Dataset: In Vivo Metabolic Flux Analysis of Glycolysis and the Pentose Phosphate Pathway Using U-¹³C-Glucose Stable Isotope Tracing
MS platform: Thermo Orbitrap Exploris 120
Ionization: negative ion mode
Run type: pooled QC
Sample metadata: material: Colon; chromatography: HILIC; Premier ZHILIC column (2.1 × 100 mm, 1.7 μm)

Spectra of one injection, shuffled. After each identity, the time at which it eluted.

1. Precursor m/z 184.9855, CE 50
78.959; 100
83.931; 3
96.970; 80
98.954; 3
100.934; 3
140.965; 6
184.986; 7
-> Ion C3H6O7P-, likely [M-H]- of C3H7O7P; structure open. RT = 367 s.
Peak assignments: 78.959: O3P- (C3H6O4 lost) | 96.970: H2O4P- (C3H4O3 lost) | 184.986: precursor
Possible structures for C3H7O7P [M-H]- (probability): 3-phosphoglyceric acid, O=C(O)C(O)COP(=O)(O)O 30% | 2-phosphoglyceric acid, O=C(O)C(CO)OP(=O)(O)O 25% | phosphono 2,3-dihydroxypropanoate, O=C(OP(=O)(O)O)C(O)CO 7% | other 38%

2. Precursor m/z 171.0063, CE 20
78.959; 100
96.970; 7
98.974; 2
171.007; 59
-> Ion formula C3H8O6P-; adduct and structure open. Possibly formed in the source. RT = 328 s.
Peak assignments: 78.959: O3P- (C3H8O3 lost) | 96.970: H2O4P- (C3H6O2 lost) | 171.007: precursor

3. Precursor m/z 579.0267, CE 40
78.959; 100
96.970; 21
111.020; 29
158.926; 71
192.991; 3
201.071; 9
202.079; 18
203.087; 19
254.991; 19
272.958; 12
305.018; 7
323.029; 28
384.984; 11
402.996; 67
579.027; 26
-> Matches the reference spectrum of Uridine 5'-diphosphoglucuronic acid. Formula C15H22N2O18P2, ion [M-H]-, structure O=C(O)C1OC(OP(=O)(O)OP(=O)(O)OCC2OC(n3ccc(=O)[nH]c3=O)C(O)C2O)C(O)C(O)C1O. No standard was run, so an isomer is possible. (Pyrimidine nucleotides). RT = 388 s.
Peak assignments: 78.959: O3P- | 96.970: H2O4P- | 111.020: C4H3N2O2- | 192.991: C5H6O6P- | 254.991: C6H8O9P- | 305.018: C9H10N2O8P- | 323.029: C9H12N2O9P- | 384.984: C9H11N2O11P2- (C6H10O7 lost) | 402.996: C9H13N2O12P2- (C6H8O6 lost) | 579.027: precursor

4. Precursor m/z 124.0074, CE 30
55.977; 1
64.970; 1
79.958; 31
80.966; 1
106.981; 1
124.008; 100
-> [M-H]- of C2H7NO3S: Taurine, NCCS(=O)(=O)O, or an isomer much like it. Likely class: Organic sulfonic acids and derivatives. RT = 326 s.
Possible structures for C2H7NO3S [M-H]- (probability): Taurine, NCCS(=O)(=O)O 48% | other 52%

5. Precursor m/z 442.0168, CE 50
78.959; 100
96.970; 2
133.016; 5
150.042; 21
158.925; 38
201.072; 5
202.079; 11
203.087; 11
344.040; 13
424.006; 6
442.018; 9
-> Level 2: Guanosine diphosphate | C10H15N5O11P2 | [M-H]- | Nc1nc(=O)c2ncn(C3OC(COP(=O)(O)OP(=O)(O)O)C(O)C3O)c2[nH]1. Belongs to Nucleosides, nucleotides, and analogues > Purine nucleotides. RT = 380 s.
Peak assignments: 78.959: O3P- metaphosphate | 150.042: C5H4N5O- (*n1cnc2c(=O)nc(N)[nH]c21) | 344.040: C10H11N5O7P- (*P(=O)(O)OCC1OC(n2cnc3c(=O)nc(N)[nH]c32)C(O)C1O) | 424.006: C10H12N5O10P2- (H2O lost) | 442.018: precursor

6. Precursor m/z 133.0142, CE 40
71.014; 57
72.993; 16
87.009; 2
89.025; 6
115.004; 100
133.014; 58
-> C4H6O5, seen as [M-H]-. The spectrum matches Malic acid, O=C(O)CC(O)C(=O)O (MSI level 2). Class: Organic acids and derivatives > Hydroxy acids and derivatives. RT = 341 s.
Peak assignments: 71.014: C3H3O2- (CH2O3 lost) | 72.993: C2HO3- (C2H4O2 lost) | 87.009: C3H3O3- (CH2O2 lost) | 89.025: C3H5O3- (CO2 lost) | 115.004: C4H3O4- (H2O lost) | 133.014: precursor

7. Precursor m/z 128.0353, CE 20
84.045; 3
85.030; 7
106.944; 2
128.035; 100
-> Ion formula C5H6NO3-; adduct and structure open. RT = 387 s.
Peak assignments: 84.045: C4H6NO- (CO2 lost) | 85.030: C4H5O2- (HNCO lost) | 128.035: precursor

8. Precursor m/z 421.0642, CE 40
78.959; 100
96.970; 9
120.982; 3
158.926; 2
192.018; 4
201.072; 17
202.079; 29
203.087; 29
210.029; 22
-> Ion formula C8H19N6O10P2-; adduct and structure open. Likely class: Carboxylic acids and derivatives. Another ion of the same compound would help confirm this. RT = 342 s.
Peak assignments: 78.959: O3P- | 96.970: H2O4P- | 210.029: C4H9N3O5P-

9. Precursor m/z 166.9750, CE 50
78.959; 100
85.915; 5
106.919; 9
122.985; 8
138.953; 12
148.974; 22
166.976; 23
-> Ion C3H4O6P-, likely [M-H]- of C3H5O6P; structure open. RT = 335 s.
Peak assignments: 78.959: O3P- (C3H4O3 lost) | 122.985: C2H4O4P- (CO2 lost) | 166.976: precursor
Possible structures for C3H5O6P [M-H]- (probability): Phosphoenolpyruvate, C=C(OP(=O)(O)O)C(=O)O 23% | phosphono 2-oxopropanoate, CC(=O)C(=O)OP(=O)(O)O 5% | phosphono prop-2-eneperoxoate, C=CC(=O)OOP(=O)(O)O 4% | other 68%

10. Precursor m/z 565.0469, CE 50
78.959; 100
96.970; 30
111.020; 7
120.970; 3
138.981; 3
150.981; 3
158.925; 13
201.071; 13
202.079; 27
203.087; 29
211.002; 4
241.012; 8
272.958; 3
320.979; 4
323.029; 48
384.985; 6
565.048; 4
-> Neutral formula C15H24N2O17P2 ([M-H]-); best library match Uridine diphosphate glucose, SMILES O=c1ccn(C2OC(COP(=O)(O)OP(=O)(O)OC3OC(CO)C(O)C(O)C3O)C(O)C2O)c(=O)[nH]1. A positional isomer or stereoisomer could give the same spectrum. Class: Nucleosides, nucleotides, and analogues > Pyrimidine nucleotides. RT = 338 s.
Peak assignments: 78.959: O3P- | 96.970: H2O4P- | 111.020: C4H3N2O2- | 120.970: C2H2O4P- | 138.981: C2H4O5P- | 150.981: C3H4O5P- | 211.002: C5H8O7P- | 241.012: C6H10O8P- | 320.979: C6H11O11P2- | 323.029: C9H12N2O9P- | 384.985: C9H11N2O11P2- (C6H12O6 lost) | 565.048: precursor

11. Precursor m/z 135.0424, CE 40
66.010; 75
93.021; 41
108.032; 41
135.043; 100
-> Ion C4H3N6-, likely [M-H]- of C4H4N6; structure open. RT = 577 s.
Possible structures for C4H4N6 [M-H]- (probability): [1,2,4]triazolo[1,5-a][1,3,5]triazin-7-amine, Nc1ncnc2ncnn12 8% | 4,6-diamino-1,3,5-triazine-2-carbonitrile, N#Cc1nc(N)nc(N)n1 4% | other 88%

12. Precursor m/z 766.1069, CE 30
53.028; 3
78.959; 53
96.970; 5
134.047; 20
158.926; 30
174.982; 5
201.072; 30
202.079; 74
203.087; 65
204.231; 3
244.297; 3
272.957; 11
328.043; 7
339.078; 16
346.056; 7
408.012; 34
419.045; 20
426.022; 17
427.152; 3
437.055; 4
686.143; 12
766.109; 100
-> Ion formula C21H35N7O16P3S-; adduct and structure open. Likely class: Purine nucleotides. RT = 326 s.
Peak assignments: 78.959: O3P- | 96.970: H2O4P- | 134.047: C5H4N5- | 686.143: C21H34N7O13P2S- (HPO3 lost) | 766.109: precursor

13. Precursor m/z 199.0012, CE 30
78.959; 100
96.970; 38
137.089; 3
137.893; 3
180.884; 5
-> Ion C4H8O7P-, likely [M-H]- of C4H9O7P; structure open. RT = 346 s.
Peak assignments: 78.959: O3P- (C4H8O4 lost) | 96.970: H2O4P- (C4H6O3 lost)
Possible structures for C4H9O7P [M-H]- (probability): Erythrose 4-phosphate, O=CC(O)C(O)COP(=O)(O)O 33% | Erythrose-4-phosphate, O=C(CO)C(O)COP(=O)(O)O 4% | other 63%

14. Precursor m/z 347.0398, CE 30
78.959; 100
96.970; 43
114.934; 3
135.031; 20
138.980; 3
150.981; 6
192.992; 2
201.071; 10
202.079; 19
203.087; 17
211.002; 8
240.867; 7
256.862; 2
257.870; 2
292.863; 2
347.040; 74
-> Putatively Inosine-5'-monophosphate (C10H13N4O8P, [M-H]-): [nH]1cnc2c(ncn2C2OC(COP(=O)(O)O)C(O)C2O)c1=O. Belongs to Nucleosides, nucleotides, and analogues / Purine nucleotides. RT = 325 s.
Peak assignments: 78.959: O3P- metaphosphate | 96.970: H2O4P- dihydrogen phosphate | 135.031: C5H3N4O- (*n1cnc2c(=O)[nH]cnc21) | 138.980: C2H4O5P- | 347.040: precursor

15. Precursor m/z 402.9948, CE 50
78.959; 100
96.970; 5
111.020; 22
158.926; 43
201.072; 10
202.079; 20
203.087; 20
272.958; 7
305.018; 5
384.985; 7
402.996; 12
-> C9H14N2O12P2, seen as [M-H]-. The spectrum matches Uridine 5'-diphosphate, O=c1ccn(C2OC(COP(=O)(O)OP(=O)(O)O)C(O)C2O)c(=O)[nH]1 (MSI level 2). Compound class: Nucleosides, nucleotides, and analogues / Pyrimidine nucleotides. RT = 352 s.
Peak assignments: 78.959: O3P- metaphosphate | 96.970: H2O4P- dihydrogen phosphate | 111.020: C4H3N2O2- (*n1ccc(=O)[nH]c1=O) | 272.958: C5H7O9P2- (C4H6N2O3 lost) | 305.018: C9H10N2O8P- (*P(=O)(O)OCC1OC(n2ccc(=O)[nH]c2=O)C(O)C1O) | 384.985: C9H11N2O11P2- (H2O lost) | 402.996: precursor

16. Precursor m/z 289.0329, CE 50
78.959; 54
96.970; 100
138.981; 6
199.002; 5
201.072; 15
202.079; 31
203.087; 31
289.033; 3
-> Ion C7H14O10P-, likely [M+HCOO]- of C6H13O8P; structure open. Another ion of the same compound would help confirm this. RT = 349 s.
Peak assignments: 78.959: O3P- | 96.970: H2O4P- (C7H12O6 lost) | 138.981: C2H4O5P- (C5H10O5 lost) | 199.002: C4H8O7P- (C3H6O3 lost) | 289.033: precursor

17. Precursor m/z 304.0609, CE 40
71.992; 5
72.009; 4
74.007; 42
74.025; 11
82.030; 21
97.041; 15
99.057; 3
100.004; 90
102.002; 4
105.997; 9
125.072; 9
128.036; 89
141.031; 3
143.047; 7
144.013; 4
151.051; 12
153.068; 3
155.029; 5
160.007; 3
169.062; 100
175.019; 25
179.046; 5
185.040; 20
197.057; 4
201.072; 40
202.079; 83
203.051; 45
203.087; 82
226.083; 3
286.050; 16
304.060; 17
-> Ion C10H14N3O6S-, likely [M-H]- of C10H15N3O6S; structure open. Likely class: Carboxylic acids and derivatives. RT = 388 s.
Peak assignments: 71.992: C2H2NS- | 72.009: C2H2NO2- | 74.007: C2H4NS- | 74.025: C2H4NO2- | 82.030: C4H4NO- | 97.041: C4H5N2O- | 100.004: C3H2NO3- | 105.997: C2H4NO2S- (C8H10N2O4 lost) | 125.072: C6H9N2O- (C4H5NO5S lost) | 128.036: C5H6NO3- (C5H8N2O3S lost) | 143.047: C5H7N2O3- (C5H7NO3S lost) | 144.013: C5H6NO2S- (C5H8N2O4 lost) | 151.051: C7H7N2O2- (C3H7NO4S lost) | 155.029: C6H7N2OS- (C4H7NO5 lost) | 169.062: C7H9N2O3- (C3H5NO3S lost) | 175.019: C5H7N2O3S- (C5H7NO3 lost) | 179.046: C8H7N2O3- (C2H7NO3S lost) | 185.040: C7H9N2O2S- (C3H5NO4 lost) | 203.051: C7H11N2O3S- (C3H3NO3 lost) | 286.050: C10H12N3O5S- (H2O lost) | 304.060: precursor
Possible structures for C10H15N3O6S [M-H]- (probability): NC(CCC(=O)NC(C=S)C(=O)NCC(=O)O)C(=O)O (in silico) 18% | other 82%
